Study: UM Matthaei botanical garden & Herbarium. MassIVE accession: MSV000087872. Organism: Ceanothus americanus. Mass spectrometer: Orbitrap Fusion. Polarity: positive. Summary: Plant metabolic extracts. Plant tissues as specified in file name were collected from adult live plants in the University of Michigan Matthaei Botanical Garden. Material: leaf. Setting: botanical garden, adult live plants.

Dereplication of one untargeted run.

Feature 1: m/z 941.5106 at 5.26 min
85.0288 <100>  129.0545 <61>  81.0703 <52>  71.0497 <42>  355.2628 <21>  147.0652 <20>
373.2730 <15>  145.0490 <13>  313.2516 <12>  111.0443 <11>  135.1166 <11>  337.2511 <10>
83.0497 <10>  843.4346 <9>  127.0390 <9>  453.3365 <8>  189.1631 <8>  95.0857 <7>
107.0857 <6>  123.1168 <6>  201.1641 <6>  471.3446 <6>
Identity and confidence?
Likely formula C48H76O18 ([M+H]+, ion C48H77O18+).
Peaks: 843.4346 C42H67O17+ loss of C6H10O | 453.3365 C30H45O3+ | 373.2730 C24H37O3+ | 355.2628 C24H35O2+ | 337.2511 C24H33O+ | 313.2516 C22H33O+ | 201.1641 C15H21+ | 189.1631 C14H21+ | 147.0652 C6H11O4+ | 145.0490 C6H9O4+ | 135.1166 C10H15+ | 129.0545 C6H9O3+ | 127.0390 C6H7O3+ | 123.1168 C9H15+ | 111.0443 C6H7O2+ | 107.0857 C8H11+ | 95.0857 C7H11+ | 85.0288 C4H5O2+ | 83.0497 C5H7O+ | 81.0703 C6H9+ | 71.0497 C4H7O+

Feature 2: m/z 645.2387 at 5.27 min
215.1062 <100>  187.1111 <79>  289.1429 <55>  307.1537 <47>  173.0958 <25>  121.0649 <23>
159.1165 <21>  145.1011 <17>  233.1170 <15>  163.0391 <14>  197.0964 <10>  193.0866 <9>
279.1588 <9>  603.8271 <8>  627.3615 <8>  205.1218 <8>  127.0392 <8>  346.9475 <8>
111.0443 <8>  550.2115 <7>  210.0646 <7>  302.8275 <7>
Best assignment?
Best ion formula, uncertain: C29H41O16+.
Peaks: 307.1537 C17H23O5+ | 289.1429 C17H21O4+ | 279.1588 C16H23O4+ | 233.1170 C14H17O3+ | 215.1062 C14H15O2+ | 205.1218 C13H17O2+ | 197.0964 C14H13O+ | 193.0866 C11H13O3+ | 187.1111 C13H15O+ | 173.0958 C12H13O+ | 163.0391 C9H7O3+ | 159.1165 C12H15+ | 145.1011 C11H13+ | 127.0392 C6H7O3+ | 121.0649 C8H9O+ | 111.0443 C6H7O2+

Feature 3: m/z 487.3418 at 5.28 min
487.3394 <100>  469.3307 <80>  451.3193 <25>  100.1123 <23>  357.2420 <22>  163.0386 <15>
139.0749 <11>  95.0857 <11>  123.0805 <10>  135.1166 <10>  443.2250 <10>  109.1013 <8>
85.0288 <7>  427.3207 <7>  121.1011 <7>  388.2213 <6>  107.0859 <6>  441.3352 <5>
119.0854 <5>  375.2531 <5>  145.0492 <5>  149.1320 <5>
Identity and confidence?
Composition C30H47O5+; not identified further.
Peaks: 487.3394 C30H47O5+ precursor | 469.3307 C30H45O4+ loss of H2O | 451.3193 C30H43O3+ loss of 2 H2O | 441.3352 C29H45O3+ loss of CH2O2 | 427.3207 C28H43O3+ loss of C2H4O2 | 375.2531 C23H35O4+ | 357.2420 C23H33O3+ | 163.0386 C9H7O3+ | 149.1320 C11H17+ | 145.0492 C6H9O4+ | 139.0749 C8H11O2+ | 135.1166 C10H15+ | 123.0805 C8H11O+ | 121.1011 C9H13+ | 119.0854 C9H11+ | 109.1013 C8H13+ | 107.0859 C8H11+ | 95.0857 C7H11+ | 85.0288 C4H5O2+

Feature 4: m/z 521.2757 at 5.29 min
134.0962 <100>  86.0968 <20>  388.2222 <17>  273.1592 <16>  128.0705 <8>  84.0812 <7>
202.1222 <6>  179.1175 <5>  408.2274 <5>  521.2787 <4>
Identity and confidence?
Composition C29H37N4O5+; not identified further. Likely class: Carboxylic acids and derivatives.
Peaks: 521.2787 C29H37N4O5+ precursor | 408.2274 C24H30N3O3+ | 388.2222 C21H30N3O4+ | 273.1592 C16H21N2O2+ | 202.1222 C13H16NO+ | 179.1175 C10H15N2O+ | 134.0962 C9H12N+ | 128.0705 C6H10NO2+ | 86.0968 C5H12N+ | 84.0812 C5H10N+

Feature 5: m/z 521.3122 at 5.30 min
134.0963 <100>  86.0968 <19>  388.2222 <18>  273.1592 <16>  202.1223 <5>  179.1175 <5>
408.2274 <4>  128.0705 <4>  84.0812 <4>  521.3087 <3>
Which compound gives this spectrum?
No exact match. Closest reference: cyFLLY-dc, CC(C)CC1NC(=O)C(NC(=O)C(N)Cc2ccccc2)C(C(C)C)Oc2ccc(cc2)C=CNC1=O ([M+H]+ 507.2966), shifted by +14.0157 (+CH2). Likely C30H40N4O4, observed as [M+H]+. The link is tentative.
Peaks: 521.3087 C30H41N4O4+ precursor | 408.2274 C24H30N3O3+ | 388.2222 C21H30N3O4+ | 273.1592 C16H21N2O2+ | 202.1223 C13H16NO+ | 179.1175 C10H15N2O+ | 134.0963 C9H12N+ | 86.0968 C5H12N+ | 84.0812 C5H10N+

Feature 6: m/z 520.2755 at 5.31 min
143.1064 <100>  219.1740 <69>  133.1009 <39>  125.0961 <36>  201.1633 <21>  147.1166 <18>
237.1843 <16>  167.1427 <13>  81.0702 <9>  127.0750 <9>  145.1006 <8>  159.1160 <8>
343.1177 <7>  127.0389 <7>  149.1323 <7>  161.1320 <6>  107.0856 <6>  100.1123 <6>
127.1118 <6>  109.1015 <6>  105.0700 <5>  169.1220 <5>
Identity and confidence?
Likely formula C24H38O11 ([M+NH4]+, ion C24H42NO11+).
Peaks: 237.1843 C15H25O2+ | 219.1740 C15H23O+ | 201.1633 C15H21+ | 169.1220 C10H17O2+ | 167.1427 C11H19O+ | 161.1320 C12H17+ | 159.1160 C12H15+ | 149.1323 C11H17+ | 147.1166 C11H15+ | 145.1006 C11H13+ | 143.1064 C8H15O2+ | 133.1009 C10H13+ | 127.1118 C8H15O+ | 127.0750 C7H11O2+ | 127.0389 C6H7O3+ | 125.0961 C8H13O+ | 109.1015 C8H13+ | 107.0856 C8H11+ | 105.0700 C8H9+ | 81.0702 C6H9+

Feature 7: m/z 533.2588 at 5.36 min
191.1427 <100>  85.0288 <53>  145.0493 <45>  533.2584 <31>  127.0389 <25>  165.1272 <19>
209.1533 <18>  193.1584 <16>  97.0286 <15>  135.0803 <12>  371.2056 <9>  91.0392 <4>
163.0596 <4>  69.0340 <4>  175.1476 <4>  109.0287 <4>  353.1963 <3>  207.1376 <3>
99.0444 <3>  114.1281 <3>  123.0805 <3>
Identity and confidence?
Composition C25H41O12+; not identified further.
Peaks: 533.2584 C25H41O12+ precursor | 371.2056 C19H31O7+ | 209.1533 C13H21O2+ | 193.1584 C13H21O+ | 191.1427 C13H19O+ | 175.1476 C13H19+ | 165.1272 C11H17O+ | 163.0596 C6H11O5+ | 145.0493 C6H9O4+ | 135.0803 C9H11O+ | 127.0389 C6H7O3+ | 109.0287 C6H5O2+ | 97.0286 C5H5O2+ | 91.0392 C3H7O3+ | 85.0288 C4H5O2+ | 69.0340 C4H5O+

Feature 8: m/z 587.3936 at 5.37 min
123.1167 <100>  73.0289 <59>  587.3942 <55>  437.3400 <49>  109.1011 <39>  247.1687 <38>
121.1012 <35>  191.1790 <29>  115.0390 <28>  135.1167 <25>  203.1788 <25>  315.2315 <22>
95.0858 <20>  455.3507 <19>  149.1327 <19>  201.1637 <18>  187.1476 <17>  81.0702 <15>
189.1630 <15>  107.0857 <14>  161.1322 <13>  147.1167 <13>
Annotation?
Composition C35H55O7+; not identified further.
Peaks: 587.3942 C35H55O7+ precursor | 455.3507 C30H47O3+ | 437.3400 C30H45O2+ | 315.2315 C21H31O2+ | 247.1687 C16H23O2+ | 203.1788 C15H23+ | 201.1637 C15H21+ | 191.1790 C14H23+ | 189.1630 C14H21+ | 187.1476 C14H19+ | 161.1322 C12H17+ | 149.1327 C11H17+ | 147.1167 C11H15+ | 135.1167 C10H15+ | 123.1167 C9H15+ | 121.1012 C9H13+ | 115.0390 C5H7O3+ | 109.1011 C8H13+ | 107.0857 C8H11+ | 95.0858 C7H11+ | 81.0702 C6H9+ | 73.0289 C3H5O2+
Possible structures for C35H54O7 [M+H]+ (probability): 18-Dehydroursolic acid 3-arabinoside, CC1=C2C3=CCC4C5(C)CCC(OC6OCC(O)C(O)C6O)C(C)(C)C5CCC4(C)C3(C)CCC2(C(=O)O)CCC1C 0.07 | CC1C2C3=CCC4C5(C)CCC(OC6OCC(O)C(O)C6O)C(C)(C)C5CCC4(C)C3(C)CCC23CCC1(C)OC3=O 0.04 | something else 0.89

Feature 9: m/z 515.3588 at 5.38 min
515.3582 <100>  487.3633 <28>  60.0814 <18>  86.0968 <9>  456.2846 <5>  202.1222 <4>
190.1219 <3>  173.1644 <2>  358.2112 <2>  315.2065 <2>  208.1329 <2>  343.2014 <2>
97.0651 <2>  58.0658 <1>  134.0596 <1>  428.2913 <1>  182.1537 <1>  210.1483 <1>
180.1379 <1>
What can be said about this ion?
Composition C29H47N4O4+; not identified further. Likely class: Carboxylic acids and derivatives.
Peaks: 515.3582 C29H47N4O4+ precursor | 487.3633 C28H47N4O3+ loss of CO | 456.2846 C26H38N3O4+ loss of C3H9N | 428.2913 C25H38N3O3+ loss of C4H9NO | 358.2112 C20H28N3O3+ | 343.2014 C20H27N2O3+ | 315.2065 C19H27N2O2+ | 208.1329 C12H18NO2+ | 202.1222 C13H16NO+ | 190.1219 C12H16NO+ | 182.1537 C11H20NO+ | 173.1644 C9H21N2O+ | 134.0596 C8H8NO+ | 97.0651 C6H9O+ | 86.0968 C5H12N+ | 60.0814 C3H10N+ | 58.0658 C3H8N+
Possible structures for C29H47N4O4 [M]+ (probability): CC(C)CC1NC(=O)C(NC(=O)C(CC(C)C)[N+](C)(C)C)C(C(C)C)Oc2ccc(cc2)C=CNC1=O 0.13 | something else 0.87

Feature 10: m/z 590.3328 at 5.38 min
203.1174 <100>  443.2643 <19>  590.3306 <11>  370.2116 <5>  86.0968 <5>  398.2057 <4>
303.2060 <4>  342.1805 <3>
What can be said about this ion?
Likely formula C33H43N5O5 ([M+H]+, ion C33H44N5O5+). Likely class: Carboxylic acids and derivatives.
Peaks: 590.3306 C33H44N5O5+ precursor | 443.2643 C24H35N4O4+ | 398.2057 C22H28N3O4+ | 370.2116 C21H28N3O3+ | 303.2060 C18H27N2O2+ | 203.1174 C12H15N2O+ | 86.0968 C5H12N+

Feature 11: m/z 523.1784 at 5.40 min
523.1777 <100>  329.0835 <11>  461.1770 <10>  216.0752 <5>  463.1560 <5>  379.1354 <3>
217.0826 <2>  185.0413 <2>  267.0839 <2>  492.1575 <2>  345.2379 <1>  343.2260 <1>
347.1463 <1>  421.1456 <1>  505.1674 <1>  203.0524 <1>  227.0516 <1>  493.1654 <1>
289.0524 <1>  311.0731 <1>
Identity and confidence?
Likely formula C23H32O12 ([M+Na]+, ion C23H32NaO12+). Likely class: Saccharolipids.
Peaks: 523.1777 C23H32NaO12+ precursor | 505.1674 C23H30NaO11+ loss of H2O | 463.1560 C21H28NaO10+ loss of C2H4O2 | 461.1770 C22H30NaO9+ loss of CH2O3 | 421.1456 C19H26NaO9+ | 379.1354 C17H24NaO8+ | 347.1463 C17H24NaO6+ | 329.0835 C12H18NaO9+ | 311.0731 C12H16NaO8+ | 289.0524 C9H14NaO9+ | 267.0839 C11H16NaO6+ | 217.0826 C11H14NaO3+ | 216.0752 C11H13NaO3+• | 203.0524 C6H12NaO6+ | 185.0413 C6H10NaO5+
Possible structures for C23H32O12 [M+Na]+ (probability): CC=Cc1cc(OC)c(OC2OC(COC(=O)CC(C)(O)CC(=O)O)C(O)C(O)C2O)c(OC)c1 (in silico) 0.17 | something else 0.83

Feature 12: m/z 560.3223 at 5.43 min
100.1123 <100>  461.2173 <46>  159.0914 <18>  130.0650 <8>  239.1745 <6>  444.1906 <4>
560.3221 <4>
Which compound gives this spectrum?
Likely formula C32H41N5O4 ([M+H]+, ion C32H42N5O4+). Likely class: Carboxylic acids and derivatives.
Peaks: 560.3221 C32H42N5O4+ precursor | 461.2173 C26H29N4O4+ loss of C6H13N | 159.0914 C10H11N2+ | 130.0650 C9H8N+ | 100.1123 C6H14N+

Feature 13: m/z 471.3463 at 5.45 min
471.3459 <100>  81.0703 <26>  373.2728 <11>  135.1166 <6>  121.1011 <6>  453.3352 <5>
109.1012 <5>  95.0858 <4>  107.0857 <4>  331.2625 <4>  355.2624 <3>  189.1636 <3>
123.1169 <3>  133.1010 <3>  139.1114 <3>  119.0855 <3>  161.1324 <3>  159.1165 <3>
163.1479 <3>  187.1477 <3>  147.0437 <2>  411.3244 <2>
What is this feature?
Composition C30H47O4+; not identified further.
Peaks: 471.3459 C30H47O4+ precursor | 453.3352 C30H45O3+ loss of H2O | 411.3244 C28H43O2+ loss of C2H4O2 | 373.2728 C24H37O3+ loss of C6H10O | 355.2624 C24H35O2+ | 331.2625 C22H35O2+ | 189.1636 C14H21+ | 187.1477 C14H19+ | 163.1479 C12H19+ | 161.1324 C12H17+ | 159.1165 C12H15+ | 147.0437 C9H7O2+ | 139.1114 C9H15O+ | 135.1166 C10H15+ | 133.1010 C10H13+ | 123.1169 C9H15+ | 121.1011 C9H13+ | 119.0855 C9H11+ | 109.1012 C8H13+ | 107.0857 C8H11+ | 95.0858 C7H11+ | 81.0703 C6H9+

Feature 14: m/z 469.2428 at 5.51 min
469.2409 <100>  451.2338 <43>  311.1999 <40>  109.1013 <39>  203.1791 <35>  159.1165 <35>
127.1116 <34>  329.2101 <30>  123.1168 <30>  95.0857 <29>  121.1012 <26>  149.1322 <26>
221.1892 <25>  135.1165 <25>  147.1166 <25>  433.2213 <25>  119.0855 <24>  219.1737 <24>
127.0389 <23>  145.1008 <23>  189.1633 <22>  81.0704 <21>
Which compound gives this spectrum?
Best ion formula, uncertain: C24H37O9+.
Peaks: 469.2409 C24H37O9+ precursor | 451.2338 C24H35O8+ loss of H2O | 433.2213 C24H33O7+ loss of 2 H2O | 329.2101 C21H29O3+ | 311.1999 C21H27O2+ | 221.1892 C15H25O+ | 219.1737 C15H23O+ | 203.1791 C15H23+ | 189.1633 C14H21+ | 159.1165 C12H15+ | 149.1322 C11H17+ | 147.1166 C11H15+ | 145.1008 C11H13+ | 135.1165 C10H15+ | 127.1116 C8H15O+ | 127.0389 C6H7O3+ | 123.1168 C9H15+ | 121.1012 C9H13+ | 119.0855 C9H11+ | 109.1013 C8H13+ | 95.0857 C7H11+ | 81.0704 C6H9+

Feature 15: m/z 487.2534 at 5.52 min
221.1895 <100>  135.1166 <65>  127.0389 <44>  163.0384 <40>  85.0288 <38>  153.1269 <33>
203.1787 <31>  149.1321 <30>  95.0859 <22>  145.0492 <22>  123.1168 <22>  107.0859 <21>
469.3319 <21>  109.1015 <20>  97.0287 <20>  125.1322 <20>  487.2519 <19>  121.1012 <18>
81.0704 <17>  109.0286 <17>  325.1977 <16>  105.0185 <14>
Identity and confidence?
Composition C24H39O10+; not identified further.
Peaks: 487.2519 C24H39O10+ precursor | 221.1895 C15H25O+ | 203.1787 C15H23+ | 163.0384 C9H7O3+ | 153.1269 C10H17O+ | 149.1321 C11H17+ | 145.0492 C6H9O4+ | 135.1166 C10H15+ | 127.0389 C6H7O3+ | 125.1322 C9H17+ | 123.1168 C9H15+ | 121.1012 C9H13+ | 109.1015 C8H13+ | 109.0286 C6H5O2+ | 107.0859 C8H11+ | 105.0185 C3H5O4+ | 97.0287 C5H5O2+ | 95.0859 C7H11+ | 85.0288 C4H5O2+ | 81.0704 C6H9+

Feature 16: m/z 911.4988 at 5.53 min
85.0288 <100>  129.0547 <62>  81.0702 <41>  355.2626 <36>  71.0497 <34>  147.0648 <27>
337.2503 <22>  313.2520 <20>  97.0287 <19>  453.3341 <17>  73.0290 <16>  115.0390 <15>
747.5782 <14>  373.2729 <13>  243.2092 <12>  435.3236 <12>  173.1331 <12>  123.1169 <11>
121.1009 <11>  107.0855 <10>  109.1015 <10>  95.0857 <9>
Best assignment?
Composition C47H75O17+; not identified further. Likely class: Prenol lipids.
Peaks: 373.2729 C24H37O3+ | 355.2626 C24H35O2+ | 313.2520 C22H33O+ | 173.1331 C13H17+ | 147.0648 C6H11O4+ | 129.0547 C6H9O3+ | 123.1169 C9H15+ | 121.1009 C9H13+ | 115.0390 C5H7O3+ | 109.1015 C8H13+ | 107.0855 C8H11+ | 97.0287 C5H5O2+ | 95.0857 C7H11+ | 85.0288 C4H5O2+ | 81.0702 C6H9+ | 73.0290 C3H5O2+ | 71.0497 C4H7O+

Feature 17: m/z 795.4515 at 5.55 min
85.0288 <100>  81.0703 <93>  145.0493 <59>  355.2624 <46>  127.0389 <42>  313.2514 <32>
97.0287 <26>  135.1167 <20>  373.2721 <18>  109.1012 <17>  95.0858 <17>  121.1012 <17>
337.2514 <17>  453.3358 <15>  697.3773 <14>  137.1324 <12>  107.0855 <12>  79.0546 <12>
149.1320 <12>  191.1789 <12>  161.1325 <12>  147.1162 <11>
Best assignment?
Composition C42H67O14+; not identified further.
Peaks: 697.3773 C36H57O13+ loss of C6H10O | 453.3358 C30H45O3+ | 373.2721 C24H37O3+ | 355.2624 C24H35O2+ | 337.2514 C24H33O+ | 313.2514 C22H33O+ | 191.1789 C14H23+ | 161.1325 C12H17+ | 149.1320 C11H17+ | 147.1162 C11H15+ | 145.0493 C6H9O4+ | 137.1324 C10H17+ | 135.1167 C10H15+ | 127.0389 C6H7O3+ | 121.1012 C9H13+ | 109.1012 C8H13+ | 107.0855 C8H11+ | 97.0287 C5H5O2+ | 95.0858 C7H11+ | 85.0288 C4H5O2+ | 81.0703 C6H9+ | 79.0546 C6H7+

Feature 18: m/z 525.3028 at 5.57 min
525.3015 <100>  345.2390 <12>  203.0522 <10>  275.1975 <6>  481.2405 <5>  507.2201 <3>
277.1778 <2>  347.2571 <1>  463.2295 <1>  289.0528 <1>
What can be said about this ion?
Likely formula C26H46O9 ([M+Na]+, ion C26H46NaO9+). Likely class: Prenol lipids.
Peaks: 525.3015 C26H46NaO9+ precursor | 481.2405 C23H38NaO9+ loss of C3H8 | 345.2390 C20H34NaO3+ | 289.0528 C9H14NaO9+ | 277.1778 C15H26NaO3+ | 275.1975 C16H28NaO2+ | 203.0522 C6H12NaO6+

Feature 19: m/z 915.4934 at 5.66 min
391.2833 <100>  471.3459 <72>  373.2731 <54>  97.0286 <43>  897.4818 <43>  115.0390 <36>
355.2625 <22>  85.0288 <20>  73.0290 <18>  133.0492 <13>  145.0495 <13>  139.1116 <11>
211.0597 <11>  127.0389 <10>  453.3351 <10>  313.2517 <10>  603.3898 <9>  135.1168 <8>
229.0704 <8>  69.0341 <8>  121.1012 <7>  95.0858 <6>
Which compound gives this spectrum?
Likely formula C46H74O18 ([M+H]+, ion C46H75O18+). Likely class: Prenol lipids.
Peaks: 897.4818 C46H73O17+ loss of H2O | 603.3898 C35H55O8+ | 471.3459 C30H47O4+ | 453.3351 C30H45O3+ | 391.2833 C24H39O4+ | 373.2731 C24H37O3+ | 355.2625 C24H35O2+ | 313.2517 C22H33O+ | 229.0704 C10H13O6+ | 211.0597 C10H11O5+ | 145.0495 C6H9O4+ | 139.1116 C9H15O+ | 135.1168 C10H15+ | 133.0492 C5H9O4+ | 127.0389 C6H7O3+ | 121.1012 C9H13+ | 115.0390 C5H7O3+ | 97.0286 C5H5O2+ | 95.0858 C7H11+ | 85.0288 C4H5O2+ | 73.0290 C3H5O2+ | 69.0341 C4H5O+

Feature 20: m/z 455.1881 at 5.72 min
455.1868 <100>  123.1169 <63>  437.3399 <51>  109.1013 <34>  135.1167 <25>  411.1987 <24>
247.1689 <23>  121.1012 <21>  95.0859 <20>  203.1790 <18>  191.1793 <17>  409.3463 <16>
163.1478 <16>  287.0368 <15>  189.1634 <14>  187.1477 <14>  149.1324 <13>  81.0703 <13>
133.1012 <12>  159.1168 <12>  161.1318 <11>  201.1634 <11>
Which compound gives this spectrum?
Likely formula C20H32O10 ([M+Na]+, ion C20H32NaO10+).
Peaks: 455.1868 C20H32NaO10+ precursor | 411.1987 C19H32NaO8+ loss of CO2 | 287.0368 C9H12NaO9+ | 247.1689 C16H23O2+ | 203.1790 C15H23+ | 201.1634 C15H21+ | 191.1793 C14H23+ | 189.1634 C14H21+ | 187.1477 C14H19+ | 163.1478 C12H19+ | 161.1318 C12H17+ | 159.1168 C12H15+ | 149.1324 C11H17+ | 135.1167 C10H15+ | 133.1012 C10H13+ | 123.1169 C9H15+ | 121.1012 C9H13+ | 109.1013 C8H13+ | 95.0859 C7H11+ | 81.0703 C6H9+

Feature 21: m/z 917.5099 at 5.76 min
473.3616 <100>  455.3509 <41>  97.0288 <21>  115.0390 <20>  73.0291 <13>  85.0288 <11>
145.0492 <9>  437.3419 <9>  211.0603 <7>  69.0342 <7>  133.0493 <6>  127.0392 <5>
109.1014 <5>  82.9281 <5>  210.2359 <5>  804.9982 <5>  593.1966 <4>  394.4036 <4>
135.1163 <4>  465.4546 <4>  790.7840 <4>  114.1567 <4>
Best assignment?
Likely formula C46H76O18 ([M+H]+, ion C46H77O18+).
Peaks: 473.3616 C30H49O4+ | 455.3509 C30H47O3+ | 437.3419 C30H45O2+ | 211.0603 C10H11O5+ | 145.0492 C6H9O4+ | 135.1163 C10H15+ | 133.0493 C5H9O4+ | 127.0392 C6H7O3+ | 115.0390 C5H7O3+ | 109.1014 C8H13+ | 97.0288 C5H5O2+ | 85.0288 C4H5O2+ | 73.0291 C3H5O2+ | 69.0342 C4H5O+

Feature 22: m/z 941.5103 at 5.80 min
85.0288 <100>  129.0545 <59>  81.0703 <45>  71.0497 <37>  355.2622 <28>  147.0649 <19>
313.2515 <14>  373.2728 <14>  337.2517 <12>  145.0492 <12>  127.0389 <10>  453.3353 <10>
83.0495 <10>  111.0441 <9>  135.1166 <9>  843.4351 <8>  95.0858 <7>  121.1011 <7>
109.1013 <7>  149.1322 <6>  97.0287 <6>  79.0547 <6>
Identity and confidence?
Likely formula C48H76O18 ([M+H]+, ion C48H77O18+).
Peaks: 843.4351 C42H67O17+ loss of C6H10O | 453.3353 C30H45O3+ | 373.2728 C24H37O3+ | 355.2622 C24H35O2+ | 337.2517 C24H33O+ | 313.2515 C22H33O+ | 149.1322 C11H17+ | 147.0649 C6H11O4+ | 145.0492 C6H9O4+ | 135.1166 C10H15+ | 129.0545 C6H9O3+ | 127.0389 C6H7O3+ | 121.1011 C9H13+ | 111.0441 C6H7O2+ | 109.1013 C8H13+ | 97.0287 C5H5O2+ | 95.0858 C7H11+ | 85.0288 C4H5O2+ | 83.0495 C5H7O+ | 81.0703 C6H9+ | 79.0547 C6H7+ | 71.0497 C4H7O+

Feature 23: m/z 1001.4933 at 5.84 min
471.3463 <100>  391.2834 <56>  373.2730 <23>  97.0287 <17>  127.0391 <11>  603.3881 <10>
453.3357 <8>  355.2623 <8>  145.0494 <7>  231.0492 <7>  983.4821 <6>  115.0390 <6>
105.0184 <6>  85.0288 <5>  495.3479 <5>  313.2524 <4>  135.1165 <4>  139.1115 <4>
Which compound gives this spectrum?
Likely formula C49H76O21 ([M+H]+, ion C49H77O21+). Likely class: Prenol lipids.
Peaks: 983.4821 C49H75O20+ loss of H2O | 603.3881 C35H55O8+ | 495.3479 C32H47O4+ | 471.3463 C30H47O4+ | 453.3357 C30H45O3+ | 391.2834 C24H39O4+ | 373.2730 C24H37O3+ | 355.2623 C24H35O2+ | 313.2524 C22H33O+ | 231.0492 C9H11O7+ | 145.0494 C6H9O4+ | 127.0391 C6H7O3+ | 115.0390 C5H7O3+ | 105.0184 C3H5O4+ | 97.0287 C5H5O2+ | 85.0288 C4H5O2+

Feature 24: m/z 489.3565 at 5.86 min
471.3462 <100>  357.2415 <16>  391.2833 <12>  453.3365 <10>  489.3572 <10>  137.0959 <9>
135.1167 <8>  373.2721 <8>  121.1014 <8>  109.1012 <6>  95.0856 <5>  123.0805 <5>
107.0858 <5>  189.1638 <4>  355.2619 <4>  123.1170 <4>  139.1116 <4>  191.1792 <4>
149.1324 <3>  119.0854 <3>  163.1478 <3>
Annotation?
Composition C30H49O5+; not identified further.
Peaks: 489.3572 C30H49O5+ precursor | 471.3462 C30H47O4+ loss of H2O | 453.3365 C30H45O3+ loss of 2 H2O | 391.2833 C24H39O4+ loss of C6H10O | 373.2721 C24H37O3+ | 357.2415 C23H33O3+ | 189.1638 C14H21+ | 137.0959 C9H13O+ | 135.1167 C10H15+ | 123.0805 C8H11O+ | 121.1014 C9H13+ | 109.1012 C8H13+ | 107.0858 C8H11+ | 95.0856 C7H11+

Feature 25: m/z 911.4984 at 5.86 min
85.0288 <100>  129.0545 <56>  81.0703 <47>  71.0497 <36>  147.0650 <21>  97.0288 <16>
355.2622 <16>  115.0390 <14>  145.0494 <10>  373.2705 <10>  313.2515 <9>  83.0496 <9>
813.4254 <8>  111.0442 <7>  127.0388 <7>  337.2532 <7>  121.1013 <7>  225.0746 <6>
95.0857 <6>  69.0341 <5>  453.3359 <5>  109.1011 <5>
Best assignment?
Composition C47H75O17+; not identified further. Likely class: Prenol lipids.
Peaks: 813.4254 C41H65O16+ loss of C6H10O | 453.3359 C30H45O3+ | 355.2622 C24H35O2+ | 337.2532 C24H33O+ | 313.2515 C22H33O+ | 147.0650 C6H11O4+ | 145.0494 C6H9O4+ | 129.0545 C6H9O3+ | 127.0388 C6H7O3+ | 121.1013 C9H13+ | 115.0390 C5H7O3+ | 111.0442 C6H7O2+ | 109.1011 C8H13+ | 97.0288 C5H5O2+ | 95.0857 C7H11+ | 85.0288 C4H5O2+ | 83.0496 C5H7O+ | 81.0703 C6H9+ | 71.0497 C4H7O+ | 69.0341 C4H5O+
